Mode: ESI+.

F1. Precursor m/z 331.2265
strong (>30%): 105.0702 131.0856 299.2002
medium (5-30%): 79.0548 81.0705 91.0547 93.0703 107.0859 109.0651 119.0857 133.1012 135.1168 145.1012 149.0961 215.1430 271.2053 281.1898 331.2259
Ion formula C21H31O3+; adduct and structure open. Estimated probability 1.00. tR 10.7 min.
Peak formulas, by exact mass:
  331.2259: C21H31O3+ (precursor)
  299.2002: C20H27O2+ (CH4O lost)
  281.1898: C20H25O+ (CH6O2 lost)
  271.2053: C19H27O+ (C2H4O2 lost)
  215.1430: C15H19O+
  149.0961: C10H13O+
  145.1012: C11H13+
  135.1168: C10H15+
  133.1012: C10H13+
  131.0856: C10H11+
  119.0857: C9H11+
  109.0651: C7H9O+
  107.0859: C8H11+
  105.0702: C8H9+
  93.0703: C7H9+
  91.0547: C7H7+
  81.0705: C6H9+
  79.0548: C6H7+

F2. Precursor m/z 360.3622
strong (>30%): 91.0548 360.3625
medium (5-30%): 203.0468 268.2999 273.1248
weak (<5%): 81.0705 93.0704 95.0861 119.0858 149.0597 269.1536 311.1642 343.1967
Cetalkonium, CCCCCCCCCCCCCCCC[N+](C)(C)Cc1ccccc1 or a close isomer (C25H46N, [M]+). Class: Benzene and substituted derivatives. Estimated probability 0.94. tR 10.8 min.
Chance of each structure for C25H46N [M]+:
  Cetalkonium, CCCCCCCCCCCCCCCC[N+](C)(C)Cc1ccccc1 94%
  something else 6%
Peak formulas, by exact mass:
  360.3625: C25H46N+ (precursor)
  268.2999: C18H38N+ (C7H8 lost)
  119.0858: C9H11+
  91.0548: C7H7+

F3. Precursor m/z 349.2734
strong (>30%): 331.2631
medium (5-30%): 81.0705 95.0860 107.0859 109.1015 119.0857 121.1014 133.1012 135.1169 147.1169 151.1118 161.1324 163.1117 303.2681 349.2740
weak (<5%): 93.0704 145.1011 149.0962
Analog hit: FA 18:2;O3 | [M+H-2H2O]+ | delta +56.0626 | +C4H8. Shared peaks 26, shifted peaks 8. That gives C22H37O3+. Likely change: C4H8 more (longer chain). The formula is firmer than the structure. tR 10.8 min.
Peak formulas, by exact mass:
  349.2740: C22H37O3+ (precursor)
  331.2631: C22H35O2+ (H2O lost)
  303.2681: C21H35O+ (CH2O2 lost)
  163.1117: C11H15O+
  161.1324: C12H17+
  151.1118: C10H15O+
  149.0962: C10H13O+
  147.1169: C11H15+
  145.1011: C11H13+
  135.1169: C10H15+
  133.1012: C10H13+
  121.1014: C9H13+
  119.0857: C9H11+
  109.1015: C8H13+
  107.0859: C8H11+
  95.0860: C7H11+
  93.0704: C7H9+
  81.0705: C6H9+

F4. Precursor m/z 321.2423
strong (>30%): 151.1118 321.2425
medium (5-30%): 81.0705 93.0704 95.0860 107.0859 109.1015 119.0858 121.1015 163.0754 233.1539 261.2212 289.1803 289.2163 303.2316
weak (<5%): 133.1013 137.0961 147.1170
Ion formula C20H33O3+; adduct and structure open. Estimated probability 1.00. tR 10.9 min.
Chance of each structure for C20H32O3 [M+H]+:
  11-(3,4-dimethyl-5-propylfuran-2-yl)undec-10-enoic acid, CCCc1oc(C=CCCCCCCCCC(=O)O)c(C)c1C 14%
  something else 86%
Peak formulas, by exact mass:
  321.2425: C20H33O3+ (precursor)
  303.2316: C20H31O2+ (H2O lost)
  289.2163: C19H29O2+ (CH4O lost)
  261.2212: C18H29O+ (C2H4O2 lost)
  233.1539: C15H21O2+ (C5H12O lost)
  163.0754: C10H11O2+
  151.1118: C10H15O+
  147.1170: C11H15+
  137.0961: C9H13O+
  133.1013: C10H13+
  121.1015: C9H13+
  119.0858: C9H11+
  109.1015: C8H13+
  107.0859: C8H11+
  95.0860: C7H11+
  93.0704: C7H9+
  81.0705: C6H9+

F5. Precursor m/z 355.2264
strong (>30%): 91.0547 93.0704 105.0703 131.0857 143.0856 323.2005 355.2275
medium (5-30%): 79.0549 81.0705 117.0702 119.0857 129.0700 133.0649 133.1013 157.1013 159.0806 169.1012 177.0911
Ion formula C23H31O3+; adduct and structure open. Estimated probability 1.00. tR 10.9 min.
Peak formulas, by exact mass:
  355.2275: C23H31O3+ (precursor)
  323.2005: C22H27O2+ (CH4O lost)
  177.0911: C11H13O2+
  169.1012: C13H13+
  159.0806: C11H11O+
  157.1013: C12H13+
  143.0856: C11H11+
  133.1013: C10H13+
  133.0649: C9H9O+
  131.0857: C10H11+
  129.0700: C10H9+
  119.0857: C9H11+
  117.0702: C9H9+
  105.0703: C8H9+
  93.0704: C7H9+
  91.0547: C7H7+
  81.0705: C6H9+
  79.0549: C6H7+

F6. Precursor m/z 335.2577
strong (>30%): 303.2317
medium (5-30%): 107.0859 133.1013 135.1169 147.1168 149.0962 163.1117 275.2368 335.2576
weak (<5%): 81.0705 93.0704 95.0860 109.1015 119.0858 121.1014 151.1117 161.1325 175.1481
Ion C21H35O3+, likely [M+H]+ of C21H34O3; structure open. Estimated probability 0.90. tR 11.0 min.
Peak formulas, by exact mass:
  335.2576: C21H35O3+ (precursor)
  303.2317: C20H31O2+ (CH4O lost)
  275.2368: C19H31O+ (C2H4O2 lost)
  175.1481: C13H19+
  163.1117: C11H15O+
  151.1117: C10H15O+
  149.0962: C10H13O+
  147.1168: C11H15+
  135.1169: C10H15+
  133.1013: C10H13+
  121.1014: C9H13+
  107.0859: C8H11+

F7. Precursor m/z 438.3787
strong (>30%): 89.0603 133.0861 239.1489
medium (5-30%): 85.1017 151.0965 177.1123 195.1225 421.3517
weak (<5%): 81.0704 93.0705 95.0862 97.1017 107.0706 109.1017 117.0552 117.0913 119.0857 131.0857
Ion C23H52NO6+, likely [M+NH4]+ of C23H48O6; structure open. Class: Organooxygen compounds. Estimated probability 0.95. tR 11.0 min.
Chance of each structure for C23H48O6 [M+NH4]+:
  2-[2-[2-[2-(2-tridecoxyethoxy)ethoxy]ethoxy]ethoxy]ethanol, CCCCCCCCCCCCCOCCOCCOCCOCCOCCO 22%
  CCCCCCCCCCCC(C)OCCOCCOCCOCCOCCO (in silico) 5%
  something else 73%
Peak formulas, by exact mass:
  239.1489: C10H23O6+
  195.1225: C8H19O5+
  151.0965: C6H15O4+
  85.1017: C6H13+

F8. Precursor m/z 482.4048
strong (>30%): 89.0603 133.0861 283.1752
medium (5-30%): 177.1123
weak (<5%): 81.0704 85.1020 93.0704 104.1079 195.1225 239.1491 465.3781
Ion C25H56NO7+, likely [M+NH4]+ of C25H52O7; structure open. Class: Organooxygen compounds. Estimated probability 0.92. tR 11.0 min.
Chance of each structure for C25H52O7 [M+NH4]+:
  CCCCCCCCCCCCCOCCOCCOCCOCCOCCOCCO 28%
  CCCCCCCCCCCC(C)OCCOCCOCCOCCOCCOCCO (in silico) 6%
  something else 66%
Peak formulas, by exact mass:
  283.1752: C12H27O7+
  195.1225: C8H19O5+

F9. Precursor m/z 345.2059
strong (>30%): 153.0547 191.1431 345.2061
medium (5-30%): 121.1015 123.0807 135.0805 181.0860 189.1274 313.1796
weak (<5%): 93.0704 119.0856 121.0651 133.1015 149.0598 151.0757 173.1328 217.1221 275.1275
Ion formula C21H29O4+; adduct and structure open. Estimated probability 1.00. tR 11.0 min.
Peak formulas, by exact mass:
  345.2061: C21H29O4+ (precursor)
  313.1796: C20H25O3+ (CH4O lost)
  275.1275: C16H19O4+ (C5H10 lost)
  217.1221: C14H17O2+
  191.1431: C13H19O+
  189.1274: C13H17O+
  181.0860: C10H13O3+
  173.1328: C13H17+
  153.0547: C8H9O3+
  149.0598: C9H9O2+
  135.0805: C9H11O+
  123.0807: C8H11O+
  121.1015: C9H13+
  121.0651: C8H9O+

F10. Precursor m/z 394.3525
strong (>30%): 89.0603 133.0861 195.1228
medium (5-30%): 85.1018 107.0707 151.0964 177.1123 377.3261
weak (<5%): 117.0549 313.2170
Ion C21H48NO5+, likely [M+NH4]+ of C21H44O5; structure open. Class: Organooxygen compounds. Estimated probability 0.97. tR 11.0 min.
Chance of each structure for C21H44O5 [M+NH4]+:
  2-[2-[2-(2-tridecoxyethoxy)ethoxy]ethoxy]ethanol, CCCCCCCCCCCCCOCCOCCOCCOCCO 13%
  2-[2-[2-(2-tridecan-7-yloxyethoxy)ethoxy]ethoxy]ethanol, CCCCCCC(CCCCCC)OCCOCCOCCOCCO 6%
  CCCCCCCCCCCC(C)OCCOCCOCCOCCO (in silico) 4%
  something else 77%
Peak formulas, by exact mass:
  377.3261: C21H45O5+ (NH3 lost)
  195.1228: C8H19O5+
  151.0964: C6H15O4+
  107.0707: C4H11O3+
  85.1018: C6H13+

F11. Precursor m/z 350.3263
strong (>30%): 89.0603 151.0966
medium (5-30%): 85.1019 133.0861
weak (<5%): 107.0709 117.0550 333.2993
Ion C19H44NO4+, likely [M+NH4]+ of C19H40O4; structure open. Class: Organooxygen compounds. Estimated probability 0.94. tR 11.0 min.
Chance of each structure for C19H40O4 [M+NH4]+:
  2-[2-(2-tridecoxyethoxy)ethoxy]ethanol, CCCCCCCCCCCCCOCCOCCOCCO 50%
  2-[2-(2-tridecan-2-yloxyethoxy)ethoxy]ethanol, CCCCCCCCCCCC(C)OCCOCCOCCO 9%
  something else 41%
Peak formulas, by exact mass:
  151.0966: C6H15O4+
  107.0709: C4H11O3+
  85.1019: C6H13+

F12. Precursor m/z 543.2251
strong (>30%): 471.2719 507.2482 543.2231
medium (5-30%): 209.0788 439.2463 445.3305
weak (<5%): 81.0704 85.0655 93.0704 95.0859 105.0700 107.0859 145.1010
Not annotated. tR 11.0 min.

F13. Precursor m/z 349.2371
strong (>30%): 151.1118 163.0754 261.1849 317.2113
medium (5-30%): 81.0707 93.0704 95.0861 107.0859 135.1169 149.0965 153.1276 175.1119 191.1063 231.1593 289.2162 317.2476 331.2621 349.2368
Ion formula C21H33O4+; adduct and structure open. Estimated probability 0.99. tR 11.1 min.
Peak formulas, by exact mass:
  349.2368: C21H33O4+ (precursor)
  317.2113: C20H29O3+ (CH4O lost)
  289.2162: C19H29O2+ (C2H4O2 lost)
  261.1849: C17H25O2+ (C4H8O2 lost)
  231.1593: C12H23O4+
  191.1063: C12H15O2+
  175.1119: C12H15O+
  163.0754: C10H11O2+
  153.1276: C10H17O+
  151.1118: C10H15O+
  149.0965: C10H13O+
  135.1169: C10H15+
  107.0859: C8H11+
  95.0861: C7H11+
  93.0704: C7H9+
  81.0707: C6H9+

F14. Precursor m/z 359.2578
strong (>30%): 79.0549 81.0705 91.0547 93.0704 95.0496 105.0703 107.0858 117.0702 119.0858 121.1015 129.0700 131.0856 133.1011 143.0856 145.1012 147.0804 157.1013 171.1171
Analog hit: Dehydroepiandrosterone | CC12CCC3C(CC=C4CC(O)CCC43C)C1CCC2=O | [M+H]+ | delta +70.0419 | +C4H6O. 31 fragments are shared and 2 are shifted. Formula C23H34O3, [M+H]+. The link is tentative. tR 11.1 min.
Peak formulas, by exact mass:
  171.1171: C13H15+
  157.1013: C12H13+
  145.1012: C11H13+
  143.0856: C11H11+
  133.1011: C10H13+
  131.0856: C10H11+
  129.0700: C10H9+
  121.1015: C9H13+
  119.0858: C9H11+
  117.0702: C9H9+
  107.0858: C8H11+
  105.0703: C8H9+
  95.0496: C6H7O+
  93.0704: C7H9+
  91.0547: C7H7+
  81.0705: C6H9+
  79.0549: C6H7+

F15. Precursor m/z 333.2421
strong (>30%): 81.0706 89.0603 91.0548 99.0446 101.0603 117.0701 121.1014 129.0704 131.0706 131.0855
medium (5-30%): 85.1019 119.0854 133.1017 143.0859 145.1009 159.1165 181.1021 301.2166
Ion formula C21H33O3+; adduct and structure open. Estimated probability 1.00. tR 11.1 min.
Peak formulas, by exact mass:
  301.2166: C20H29O2+ (CH4O lost)
  181.1021: C14H13+
  159.1165: C12H15+
  145.1009: C11H13+
  143.0859: C11H11+
  133.1017: C10H13+
  131.0855: C10H11+
  131.0706: C6H11O3+
  129.0704: C10H9+
  121.1014: C9H13+
  119.0854: C9H11+
  117.0701: C9H9+
  101.0603: C5H9O2+
  99.0446: C5H7O2+
  91.0548: C7H7+
  85.1019: C6H13+
  81.0706: C6H9+

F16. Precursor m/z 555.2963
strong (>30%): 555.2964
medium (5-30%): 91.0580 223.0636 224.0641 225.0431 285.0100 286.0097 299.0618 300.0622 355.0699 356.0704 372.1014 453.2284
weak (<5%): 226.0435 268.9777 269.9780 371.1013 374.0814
Unassigned. tR 11.1 min.

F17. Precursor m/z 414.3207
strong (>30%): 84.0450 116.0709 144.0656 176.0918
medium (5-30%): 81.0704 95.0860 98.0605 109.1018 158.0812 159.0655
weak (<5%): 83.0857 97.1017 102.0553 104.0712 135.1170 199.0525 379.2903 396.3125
Ion C23H44NO5+, likely [M+H]+ of C23H43NO5; structure open. Class: Carboxylic acids and derivatives. Estimated probability 0.98. tR 11.2 min.
Chance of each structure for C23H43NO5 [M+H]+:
  dimethyl 2-(hexadecanoylamino)pentanedioate, CCCCCCCCCCCCCCCC(=O)NC(CCC(=O)OC)C(=O)OC 30%
  something else 70%
Peak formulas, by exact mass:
  176.0918: C7H14NO4+
  159.0655: C7H11O4+
  158.0812: C7H12NO3+
  144.0656: C6H10NO3+
  116.0709: C5H10NO2+
  109.1018: C8H13+
  98.0605: C5H8NO+
  95.0860: C7H11+
  84.0450: C4H6NO+
  81.0704: C6H9+

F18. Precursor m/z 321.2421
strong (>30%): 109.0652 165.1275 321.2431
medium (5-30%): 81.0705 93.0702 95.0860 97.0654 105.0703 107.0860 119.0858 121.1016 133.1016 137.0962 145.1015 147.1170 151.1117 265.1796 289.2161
Ion C20H33O3+, likely [M+H]+ of C20H32O3; structure open. Estimated probability 0.82. tR 11.2 min.
Peak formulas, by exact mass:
  321.2431: C20H33O3+ (precursor)
  289.2161: C19H29O2+ (CH4O lost)
  265.1796: C16H25O3+ (C4H8 lost)
  165.1275: C11H17O+
  151.1117: C10H15O+
  147.1170: C11H15+
  145.1015: C11H13+
  137.0962: C9H13O+
  133.1016: C10H13+
  121.1016: C9H13+
  119.0858: C9H11+
  109.0652: C7H9O+
  107.0860: C8H11+
  105.0703: C8H9+
  97.0654: C6H9O+
  95.0860: C7H11+
  93.0702: C7H9+
  81.0705: C6H9+

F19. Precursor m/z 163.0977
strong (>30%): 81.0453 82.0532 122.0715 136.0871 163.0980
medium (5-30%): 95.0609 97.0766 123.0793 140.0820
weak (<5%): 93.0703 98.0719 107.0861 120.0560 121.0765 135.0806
Ion formula C8H11N4+; adduct and structure open. Estimated probability 1.00. tR 11.2 min.
Peak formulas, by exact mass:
  163.0980: C8H11N4+ (precursor)
  136.0871: C7H10N3+ (HCN lost)
  123.0793: C6H9N3+•
  122.0715: C6H8N3+ (C2H3N lost)
  97.0766: C5H9N2+ (C3H2N2 lost)
  95.0609: C5H7N2+ (C3H4N2 lost)
  81.0453: C4H5N2+ (C4H6N2 lost)

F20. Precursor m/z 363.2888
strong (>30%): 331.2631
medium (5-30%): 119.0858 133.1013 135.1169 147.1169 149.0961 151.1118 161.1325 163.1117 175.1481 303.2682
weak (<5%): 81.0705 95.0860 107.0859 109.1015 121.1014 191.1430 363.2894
Ion formula C23H39O3+; adduct and structure open. Estimated probability 1.00. tR 11.2 min.
Peak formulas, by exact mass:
  363.2894: C23H39O3+ (precursor)
  331.2631: C22H35O2+ (CH4O lost)
  303.2682: C21H35O+ (C2H4O2 lost)
  175.1481: C13H19+
  163.1117: C11H15O+
  161.1325: C12H17+
  151.1118: C10H15O+
  149.0961: C10H13O+
  147.1169: C11H15+
  135.1169: C10H15+
  133.1013: C10H13+
  121.1014: C9H13+
  119.0858: C9H11+
  107.0859: C8H11+
  95.0860: C7H11+
  81.0705: C6H9+

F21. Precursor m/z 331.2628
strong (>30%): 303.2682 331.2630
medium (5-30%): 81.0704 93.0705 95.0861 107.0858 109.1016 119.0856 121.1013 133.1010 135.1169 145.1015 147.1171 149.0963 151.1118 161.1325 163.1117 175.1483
Ion formula C22H35O2+; adduct and structure open. Estimated probability 1.00. May be an in-source fragment of F20. tR 11.3 min.
Peak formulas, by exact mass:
  331.2630: C22H35O2+ (precursor)
  303.2682: C21H35O+ (CO lost)
  175.1483: C13H19+
  163.1117: C11H15O+
  161.1325: C12H17+
  151.1118: C10H15O+
  149.0963: C10H13O+
  147.1171: C11H15+
  145.1015: C11H13+
  135.1169: C10H15+
  133.1010: C10H13+
  121.1013: C9H13+
  119.0856: C9H11+
  109.1016: C8H13+
  107.0858: C8H11+
  95.0861: C7H11+
  93.0705: C7H9+
  81.0704: C6H9+

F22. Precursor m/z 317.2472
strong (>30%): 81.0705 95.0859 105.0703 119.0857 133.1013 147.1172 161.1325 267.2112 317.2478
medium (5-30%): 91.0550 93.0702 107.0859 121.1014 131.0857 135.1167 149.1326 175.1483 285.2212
Ion formula C21H33O2+; adduct and structure open. Estimated probability 1.00. tR 11.3 min.
Peak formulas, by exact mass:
  317.2478: C21H33O2+ (precursor)
  285.2212: C20H29O+ (CH4O lost)
  267.2112: C20H27+ (CH6O2 lost)
  175.1483: C13H19+
  161.1325: C12H17+
  149.1326: C11H17+
  147.1172: C11H15+
  135.1167: C10H15+
  133.1013: C10H13+
  131.0857: C10H11+
  121.1014: C9H13+
  119.0857: C9H11+
  107.0859: C8H11+
  105.0703: C8H9+
  95.0859: C7H11+
  93.0702: C7H9+
  91.0550: C7H7+
  81.0705: C6H9+

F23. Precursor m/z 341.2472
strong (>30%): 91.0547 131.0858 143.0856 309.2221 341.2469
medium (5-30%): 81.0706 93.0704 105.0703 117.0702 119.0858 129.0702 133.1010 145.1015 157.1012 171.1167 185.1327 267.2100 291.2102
Ion formula C23H33O2+; adduct and structure open. Estimated probability 1.00. tR 11.3 min.
Peak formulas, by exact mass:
  341.2469: C23H33O2+ (precursor)
  309.2221: C22H29O+ (CH4O lost)
  185.1327: C14H17+
  171.1167: C13H15+
  157.1012: C12H13+
  145.1015: C11H13+
  143.0856: C11H11+
  133.1010: C10H13+
  131.0858: C10H11+
  129.0702: C10H9+
  119.0858: C9H11+
  117.0702: C9H9+
  105.0703: C8H9+
  93.0704: C7H9+
  91.0547: C7H7+
  81.0706: C6H9+

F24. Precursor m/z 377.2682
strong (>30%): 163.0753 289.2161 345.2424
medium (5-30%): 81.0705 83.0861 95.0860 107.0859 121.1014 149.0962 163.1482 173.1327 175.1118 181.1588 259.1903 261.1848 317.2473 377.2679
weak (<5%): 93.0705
Ion formula C23H37O4+; adduct and structure open. Estimated probability 0.99. tR 11.4 min.
Peak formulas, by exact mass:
  377.2679: C23H37O4+ (precursor)
  345.2424: C22H33O3+ (CH4O lost)
  317.2473: C21H33O2+ (C2H4O2 lost)
  289.2161: C19H29O2+ (C4H8O2 lost)
  261.1848: C17H25O2+
  259.1903: C14H27O4+
  181.1588: C12H21O+
  175.1118: C12H15O+
  173.1327: C13H17+
  163.1482: C12H19+
  163.0753: C10H11O2+
  149.0962: C10H13O+
  121.1014: C9H13+
  107.0859: C8H11+
  95.0860: C7H11+
  93.0705: C7H9+
  83.0861: C6H11+
  81.0705: C6H9+

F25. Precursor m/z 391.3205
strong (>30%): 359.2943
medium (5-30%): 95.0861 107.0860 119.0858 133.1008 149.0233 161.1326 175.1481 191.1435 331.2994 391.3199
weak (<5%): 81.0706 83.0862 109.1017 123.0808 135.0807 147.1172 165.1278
Ion formula C25H43O3+; adduct and structure open. Estimated probability 0.96. tR 11.6 min.
Peak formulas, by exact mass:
  391.3199: C25H43O3+ (precursor)
  359.2943: C24H39O2+ (CH4O lost)
  331.2994: C23H39O+ (C2H4O2 lost)
  191.1435: C13H19O+
  175.1481: C13H19+
  161.1326: C12H17+
  135.0807: C9H11O+
  133.1008: C10H13+
  119.0858: C9H11+
  107.0860: C8H11+
  95.0861: C7H11+
  81.0706: C6H9+

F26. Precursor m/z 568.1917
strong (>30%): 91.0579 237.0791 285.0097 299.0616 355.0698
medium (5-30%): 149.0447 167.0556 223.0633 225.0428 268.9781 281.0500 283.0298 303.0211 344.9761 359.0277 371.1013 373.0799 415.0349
No confident match or formula. tR 11.6 min.

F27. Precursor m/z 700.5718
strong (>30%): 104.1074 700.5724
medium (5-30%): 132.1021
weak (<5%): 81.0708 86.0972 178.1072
Tentative composition C40H78NO8+. tR 11.6 min.
Peak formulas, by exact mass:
  700.5724: C40H78NO8+ (precursor)
  178.1072: C7H16NO4+
  132.1021: C6H14NO2+
  104.1074: C5H14NO+
  86.0972: C5H12N+

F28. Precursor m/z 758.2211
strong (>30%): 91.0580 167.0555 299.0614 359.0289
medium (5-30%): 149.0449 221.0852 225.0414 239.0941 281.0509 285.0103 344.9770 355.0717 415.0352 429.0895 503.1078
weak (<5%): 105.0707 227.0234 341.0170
Unassigned. tR 11.7 min.

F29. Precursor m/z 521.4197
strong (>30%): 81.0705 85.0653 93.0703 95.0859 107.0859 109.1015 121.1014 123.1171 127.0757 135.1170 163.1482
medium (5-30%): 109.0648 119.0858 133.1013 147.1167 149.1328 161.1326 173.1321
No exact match. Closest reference: Protopanaxatriol, CC(C)=CCCC(C)(O)C1CCC2(C)C1C(O)CC1C3(C)CCC(O)C(C)(C)C3C(O)CC12C ([M+H]+ 477.3938), shifted by +44.0262 (+C2H4O). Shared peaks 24, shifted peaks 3. Ion C32H57O5+, neutral C32H56O5. The scaffold is a hypothesis. tR 11.8 min.
Peak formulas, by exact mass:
  173.1321: C13H17+
  161.1326: C12H17+
  149.1328: C11H17+
  147.1167: C11H15+
  135.1170: C10H15+
  133.1013: C10H13+
  123.1171: C9H15+
  121.1014: C9H13+
  119.0858: C9H11+
  109.1015: C8H13+
  107.0859: C8H11+
  95.0859: C7H11+
  93.0703: C7H9+
  81.0705: C6H9+

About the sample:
Organism listed for the study: Lingulodinium
MS platform: Q Exactive
Preparation in this study: PPL solid-phase extraction of seawater DOM and sea spray aerosol samples; untargeted LC-MS/MS on a Q Exactive in positive mode.
Material: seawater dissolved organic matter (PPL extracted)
Setting: coastal pier, red tide bloom
Method: positive mode
Data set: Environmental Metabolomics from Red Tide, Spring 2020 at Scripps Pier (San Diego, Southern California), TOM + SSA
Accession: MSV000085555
